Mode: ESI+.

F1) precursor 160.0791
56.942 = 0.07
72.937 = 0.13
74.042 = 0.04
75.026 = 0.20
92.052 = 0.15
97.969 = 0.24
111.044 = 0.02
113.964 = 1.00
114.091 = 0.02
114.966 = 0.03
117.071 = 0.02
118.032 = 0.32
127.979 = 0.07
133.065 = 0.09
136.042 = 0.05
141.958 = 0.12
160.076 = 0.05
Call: Unknown. RT = 3.7 min

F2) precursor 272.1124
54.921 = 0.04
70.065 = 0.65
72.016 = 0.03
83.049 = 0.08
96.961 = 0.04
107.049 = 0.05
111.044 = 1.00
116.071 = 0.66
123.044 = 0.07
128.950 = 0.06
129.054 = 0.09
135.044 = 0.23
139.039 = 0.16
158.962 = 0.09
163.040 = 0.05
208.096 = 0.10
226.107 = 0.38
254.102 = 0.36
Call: C12H18NO6+; most likely C12H17NO6 as [M+H]+. No structure assigned. Class: Carboxylic acids and derivatives. (p = 0.98). RT = 3.7 min.
Chance of each structure for C12H17NO6 [M+H]+: O=C(O)C1CCCN1C(=O)C1=CC(O)C(O)C(O)C1 (in silico) 0.13; O=C(O)CCC(=O)CCC(=O)N1CCCC1C(=O)O (in silico) 0.08; none of these 0.79
Annotated peaks: 70.065: C4H8N+; 83.049: C5H7O+ (C7H11NO5 lost); 107.049: C7H7O+ (C5H11NO5 lost); 111.044: C6H7O2+ (C6H11NO4 lost); 116.071: C5H10NO2+ (C7H8O4 lost); 123.044: C7H7O2+ (C5H11NO4 lost); 129.054: C6H9O3+ (C6H9NO3 lost); 135.044: C8H7O2+ (C4H11NO4 lost); 139.039: C7H7O3+ (C5H11NO3 lost); 163.040: C9H7O3+ (C3H11NO3 lost); 208.096: C11H14NO3+ (CH2O2 + H2O lost); 226.107: C11H16NO4+ (CH2O2 lost); 254.102: C12H16NO5+ (H2O lost)

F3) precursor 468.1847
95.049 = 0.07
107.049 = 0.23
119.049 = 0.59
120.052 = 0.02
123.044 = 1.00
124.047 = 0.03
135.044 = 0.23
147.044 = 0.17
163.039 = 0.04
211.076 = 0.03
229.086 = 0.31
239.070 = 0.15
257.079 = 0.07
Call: C22H30NO10+; most likely C22H26O10 as [M+NH4]+. No structure assigned. (p = 0.97). RT = 3.7 min.
Annotated peaks: 95.049: C6H7O+; 107.049: C7H7O+; 119.049: C8H7O+; 123.044: C7H7O2+; 135.044: C8H7O2+; 147.044: C9H7O2+; 229.086: C14H13O3+; 239.070: C15H11O3+

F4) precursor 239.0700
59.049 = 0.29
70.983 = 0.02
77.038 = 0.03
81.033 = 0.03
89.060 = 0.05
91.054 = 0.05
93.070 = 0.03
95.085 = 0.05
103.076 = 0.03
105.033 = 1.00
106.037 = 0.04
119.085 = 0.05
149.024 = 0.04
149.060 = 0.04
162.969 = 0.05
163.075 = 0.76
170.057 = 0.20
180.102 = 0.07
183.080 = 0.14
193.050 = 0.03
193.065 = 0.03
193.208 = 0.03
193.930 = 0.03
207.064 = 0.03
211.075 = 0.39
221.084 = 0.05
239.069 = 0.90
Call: The ion is C15H11O3+. (p = 0.98) Possibly an in-source product of F3. RT = 3.8 min.
Annotated peaks: 91.054: C7H7+ (C8H4O3 lost); 105.033: C7H5O+ (C8H6O2 lost); 183.080: C13H11O+ (C2O2 lost); 211.075: C14H11O2+ (CO lost); 239.069: precursor

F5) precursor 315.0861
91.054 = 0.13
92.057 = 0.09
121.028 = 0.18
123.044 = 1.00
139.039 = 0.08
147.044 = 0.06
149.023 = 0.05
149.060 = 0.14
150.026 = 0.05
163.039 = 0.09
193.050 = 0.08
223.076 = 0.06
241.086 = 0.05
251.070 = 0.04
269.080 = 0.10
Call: C17H15O6+; most likely C17H14O6 as [M+H]+. No structure assigned. (p = 0.94). RT = 3.8 min.
Annotated peaks: 91.054: C7H7+; 121.028: C7H5O2+ (C10H10O4 lost); 123.044: C7H7O2+ (C10H8O4 lost); 139.039: C7H7O3+ (C10H8O3 lost); 147.044: C9H7O2+ (C8H8O4 lost); 149.023: C8H5O3+ (C9H10O3 lost); 149.060: C9H9O2+ (C8H6O4 lost); 163.039: C9H7O3+ (C8H8O3 lost); 193.050: C10H9O4+ (C7H6O2 lost); 241.086: C15H13O3+ (C2H2O3 lost); 269.080: C16H13O4+ (CH2O2 lost)

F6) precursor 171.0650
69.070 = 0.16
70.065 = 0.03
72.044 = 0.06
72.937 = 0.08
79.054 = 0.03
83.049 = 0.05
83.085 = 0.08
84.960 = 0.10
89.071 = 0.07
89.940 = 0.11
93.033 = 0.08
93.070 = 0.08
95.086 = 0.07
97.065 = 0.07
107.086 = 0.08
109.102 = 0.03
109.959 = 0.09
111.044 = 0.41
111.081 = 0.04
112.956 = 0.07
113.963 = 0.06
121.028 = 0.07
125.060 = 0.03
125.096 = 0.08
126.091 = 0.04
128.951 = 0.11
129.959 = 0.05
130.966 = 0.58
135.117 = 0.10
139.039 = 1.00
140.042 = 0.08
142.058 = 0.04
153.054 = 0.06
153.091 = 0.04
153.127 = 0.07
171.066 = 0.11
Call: C8H11O4+; most likely C8H10O4 as [M+H]+. No structure assigned. (p = 0.97). RT = 4.0 min.
Annotated peaks: 69.070: C5H9+ (C3H2O4 lost); 83.049: C5H7O+ (C3H4O3 lost); 83.085: C6H11+ (C2O4 lost); 93.033: C6H5O+ (C2H6O3 lost); 93.070: C7H9+ (CH2O4 lost); 97.065: C6H9O+ (C2H2O3 lost); 111.044: C6H7O2+ (C2H4O2 lost); 121.028: C7H5O2+ (CH6O2 lost); 139.039: C7H7O3+ (CH4O lost); 153.054: C8H9O3+ (H2O lost); 171.066: precursor

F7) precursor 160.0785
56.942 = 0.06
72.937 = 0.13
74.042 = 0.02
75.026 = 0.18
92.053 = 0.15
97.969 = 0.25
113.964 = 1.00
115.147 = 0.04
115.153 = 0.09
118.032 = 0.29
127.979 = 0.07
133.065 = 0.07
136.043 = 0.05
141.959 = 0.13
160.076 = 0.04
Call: Not annotated. RT = 4.0 min

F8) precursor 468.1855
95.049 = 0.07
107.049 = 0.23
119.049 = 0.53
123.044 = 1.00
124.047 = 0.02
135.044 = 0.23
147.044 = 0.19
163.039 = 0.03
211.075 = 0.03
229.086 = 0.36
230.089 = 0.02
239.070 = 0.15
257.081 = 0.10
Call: C22H30NO10+; most likely C22H26O10 as [M+NH4]+. No structure assigned. (p = 0.97). RT = 4.1 min.
Annotated peaks: 95.049: C6H7O+; 107.049: C7H7O+; 119.049: C8H7O+; 123.044: C7H7O2+; 135.044: C8H7O2+; 147.044: C9H7O2+; 229.086: C14H13O3+; 239.070: C15H11O3+; 257.081: C15H13O4+

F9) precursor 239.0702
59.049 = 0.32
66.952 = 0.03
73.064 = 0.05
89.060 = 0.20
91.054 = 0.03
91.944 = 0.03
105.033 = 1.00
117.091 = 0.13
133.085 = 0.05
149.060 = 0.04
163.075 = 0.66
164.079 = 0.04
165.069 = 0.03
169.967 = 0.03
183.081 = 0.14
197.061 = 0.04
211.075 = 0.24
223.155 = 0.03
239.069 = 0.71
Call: The ion is C15H11O3+. (p = 1.00). RT = 4.1 min.
Annotated peaks: 105.033: C7H5O+ (C8H6O2 lost); 183.081: C13H11O+ (C2O2 lost); 211.075: C14H11O2+ (CO lost); 239.069: precursor

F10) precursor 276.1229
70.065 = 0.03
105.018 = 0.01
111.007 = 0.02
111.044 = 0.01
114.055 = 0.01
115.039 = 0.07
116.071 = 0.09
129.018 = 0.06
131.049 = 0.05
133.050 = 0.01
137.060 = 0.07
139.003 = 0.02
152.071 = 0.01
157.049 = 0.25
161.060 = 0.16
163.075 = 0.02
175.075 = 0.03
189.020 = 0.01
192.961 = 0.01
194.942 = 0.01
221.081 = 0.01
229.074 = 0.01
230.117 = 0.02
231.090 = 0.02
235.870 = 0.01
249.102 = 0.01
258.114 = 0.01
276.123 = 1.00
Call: C15H18NO4+; most likely C15H17NO4 as [M+H]+. No structure assigned. (p = 0.83). RT = 4.2 min.
Chance of each structure for C15H17NO4 [M+H]+: COc1cc(C=CC=[N+]2CCCC2C(=O)[O-])ccc1O 0.19; none of these 0.81
Annotated peaks: 70.065: C4H8N+; 105.018: C3H5O4+ (C12H13N lost); 111.007: C5H3O3+ (C10H15NO lost); 115.039: C5H7O3+ (C10H11NO lost); 116.071: C5H10NO2+ (C10H8O2 lost); 129.018: C5H5O4+ (C10H13N lost); 131.049: C9H7O+ (C6H11NO3 lost); 133.050: C5H9O4+ (C10H9N lost); 137.060: C8H9O2+ (C7H9NO2 lost); 157.049: C7H9O4+ (C8H9N lost); 161.060: C10H9O2+ (C5H9NO2 lost); 163.075: C10H11O2+ (C5H7NO2 lost); 175.075: C11H11O2+ (C4H7NO2 lost); 230.117: C14H16NO2+ (CH2O2 lost); 276.123: precursor

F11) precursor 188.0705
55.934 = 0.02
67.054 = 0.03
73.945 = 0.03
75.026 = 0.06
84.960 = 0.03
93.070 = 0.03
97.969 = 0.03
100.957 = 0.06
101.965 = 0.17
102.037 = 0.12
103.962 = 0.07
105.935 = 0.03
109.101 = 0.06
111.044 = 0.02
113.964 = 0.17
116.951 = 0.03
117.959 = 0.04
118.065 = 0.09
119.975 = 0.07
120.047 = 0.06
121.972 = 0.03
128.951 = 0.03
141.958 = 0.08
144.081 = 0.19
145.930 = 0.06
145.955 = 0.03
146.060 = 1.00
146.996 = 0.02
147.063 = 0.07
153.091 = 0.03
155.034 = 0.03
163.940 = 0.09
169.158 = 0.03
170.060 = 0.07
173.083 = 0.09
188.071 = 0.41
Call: The ion is C11H10NO2+. (p = 1.00). RT = 4.2 min.
Annotated peaks: 118.065: C8H8N+ (C3H2O2 lost); 144.081: C10H10N+ (CO2 lost); 146.060: C9H8NO+ (C2H2O lost); 170.060: C11H8NO+ (H2O lost); 188.071: precursor

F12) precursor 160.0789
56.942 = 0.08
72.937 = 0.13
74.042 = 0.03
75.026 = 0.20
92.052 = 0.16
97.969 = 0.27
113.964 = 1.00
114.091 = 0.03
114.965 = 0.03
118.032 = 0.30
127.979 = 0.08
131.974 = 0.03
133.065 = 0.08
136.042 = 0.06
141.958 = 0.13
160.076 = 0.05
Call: No confident match or formula. RT = 4.2 min

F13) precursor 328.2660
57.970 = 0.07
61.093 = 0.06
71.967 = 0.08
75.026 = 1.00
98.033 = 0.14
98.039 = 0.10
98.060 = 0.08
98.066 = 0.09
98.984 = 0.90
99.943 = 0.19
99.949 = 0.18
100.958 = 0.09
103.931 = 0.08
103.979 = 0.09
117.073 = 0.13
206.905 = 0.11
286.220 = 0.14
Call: Not annotated. RT = 4.4 min

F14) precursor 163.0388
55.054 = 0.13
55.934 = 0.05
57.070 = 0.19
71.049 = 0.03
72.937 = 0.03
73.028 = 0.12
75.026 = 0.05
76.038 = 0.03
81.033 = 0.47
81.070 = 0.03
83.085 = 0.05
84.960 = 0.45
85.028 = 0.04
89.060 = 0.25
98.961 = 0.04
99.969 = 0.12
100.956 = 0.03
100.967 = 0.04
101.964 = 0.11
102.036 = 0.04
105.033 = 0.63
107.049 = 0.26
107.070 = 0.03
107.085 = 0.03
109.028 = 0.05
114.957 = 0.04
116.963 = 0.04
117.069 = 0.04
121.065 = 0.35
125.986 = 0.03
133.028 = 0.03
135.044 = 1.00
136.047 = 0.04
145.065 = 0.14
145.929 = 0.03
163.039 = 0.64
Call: The ion is C9H7O3+. (p = 1.00). RT = 4.4 min.
Annotated peaks: 81.033: C5H5O+ (C4H2O2 lost); 105.033: C7H5O+ (C2H2O2 lost); 107.049: C7H7O+ (C2O2 lost); 109.028: C6H5O2+ (C3H2O lost); 135.044: C8H7O2+ (CO lost); 163.039: precursor

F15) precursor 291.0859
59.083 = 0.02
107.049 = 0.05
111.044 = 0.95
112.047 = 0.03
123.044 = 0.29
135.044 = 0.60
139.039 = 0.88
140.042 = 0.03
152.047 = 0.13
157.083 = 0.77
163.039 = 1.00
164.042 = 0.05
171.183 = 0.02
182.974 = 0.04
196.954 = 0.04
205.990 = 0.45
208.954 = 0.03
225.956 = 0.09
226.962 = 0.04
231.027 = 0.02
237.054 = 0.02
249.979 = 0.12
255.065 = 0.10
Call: C15H15O6+; most likely C15H14O6 as [M+H]+. No structure assigned. (p = 0.98). RT = 4.5 min.
Annotated peaks: 107.049: C7H7O+ (C8H8O5 lost); 111.044: C6H7O2+ (C9H8O4 lost); 123.044: C7H7O2+ (C8H8O4 lost); 135.044: C8H7O2+ (C7H8O4 lost); 139.039: C7H7O3+ (C8H8O3 lost); 152.047: C8H8O3+•; 163.039: C9H7O3+ (C6H8O3 lost); 255.065: C15H11O4+ (2 H2O lost)

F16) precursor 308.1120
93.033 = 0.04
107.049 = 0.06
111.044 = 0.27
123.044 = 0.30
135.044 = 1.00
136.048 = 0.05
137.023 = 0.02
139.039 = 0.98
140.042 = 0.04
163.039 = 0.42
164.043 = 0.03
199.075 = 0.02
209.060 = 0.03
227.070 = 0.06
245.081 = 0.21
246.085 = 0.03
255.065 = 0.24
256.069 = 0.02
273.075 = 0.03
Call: C15H18NO6+; most likely C15H14O6 as [M+NH4]+. No structure assigned. (p = 0.99). RT = 4.6 min.
Chance of each structure for C15H14O6 [M+NH4]+: O=C(O)C(Cc1ccc(O)c(O)c1)c1ccc(O)c(O)c1 (in silico) 0.12; 3,4,2',4',alpha-Pentahydroxydihydrochalcone, O=C(c1ccc(O)cc1O)C(O)Cc1ccc(O)c(O)c1 0.03; 2-(3,4-dihydroxyphenyl)-3,4-dihydro-2H-chromene-3,4,8-triol, Oc1ccc(C2Oc3c(O)cccc3C(O)C2O)cc1O 0.03; none of these 0.82
Annotated peaks: 93.033: C6H5O+; 107.049: C7H7O+; 111.044: C6H7O2+ (C9H11NO4 lost); 123.044: C7H7O2+ (C8H11NO4 lost); 135.044: C8H7O2+ (C7H11NO4 lost); 139.039: C7H7O3+ (C8H11NO3 lost); 163.039: C9H7O3+ (C6H11NO3 lost); 227.070: C14H11O3+ (CH7NO3 lost); 245.081: C14H13O4+ (CH5NO2 lost); 255.065: C15H11O4+ (2 H2O + NH3 lost)

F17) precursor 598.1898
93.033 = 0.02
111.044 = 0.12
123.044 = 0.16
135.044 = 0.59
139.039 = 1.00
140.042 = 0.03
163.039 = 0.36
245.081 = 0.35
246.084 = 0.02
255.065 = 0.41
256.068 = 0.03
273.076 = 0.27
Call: C30H32NO12+; most likely C30H28O12 as [M+NH4]+. No structure assigned. (p = 0.95). RT = 4.6 min.
Annotated peaks: 111.044: C6H7O2+; 123.044: C7H7O2+; 135.044: C8H7O2+; 139.039: C7H7O3+; 163.039: C9H7O3+; 245.081: C14H13O4+; 255.065: C15H11O4+; 273.076: C15H13O5+

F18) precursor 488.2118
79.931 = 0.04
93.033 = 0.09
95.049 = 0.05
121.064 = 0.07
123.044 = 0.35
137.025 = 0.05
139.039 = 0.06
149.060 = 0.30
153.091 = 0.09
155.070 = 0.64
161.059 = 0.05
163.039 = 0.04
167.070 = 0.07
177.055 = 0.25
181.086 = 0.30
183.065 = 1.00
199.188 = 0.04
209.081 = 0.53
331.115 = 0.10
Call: C22H34NO11+; most likely C22H30O11 as [M+NH4]+. No structure assigned. (p = 0.94). RT = 4.6 min.
Chance of each structure for C22H30O11 [M+NH4]+: COc1cc(C(O)C(CO)Oc2c(OC)cc(C(O)C(O)CO)cc2OC)cc(OC)c1O (in silico) 0.16; none of these 0.84
Annotated peaks: 93.033: C6H5O+; 95.049: C6H7O+; 121.064: C8H9O+; 123.044: C7H7O2+; 139.039: C7H7O3+; 149.060: C9H9O2+; 153.091: C9H13O2+; 155.070: C8H11O3+; 161.059: C10H9O2+; 163.039: C9H7O3+; 167.070: C9H11O3+; 177.055: C10H9O3+; 181.086: C10H13O3+; 183.065: C9H11O4+; 209.081: C11H13O4+

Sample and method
Organisms in the study include: Aspergillaceae sp., Meruliaceae sp.
Acquired on: Q Exactive Plus
Sample: extract: 50/50 methanol/water; material: unwetted wood shavings
Project: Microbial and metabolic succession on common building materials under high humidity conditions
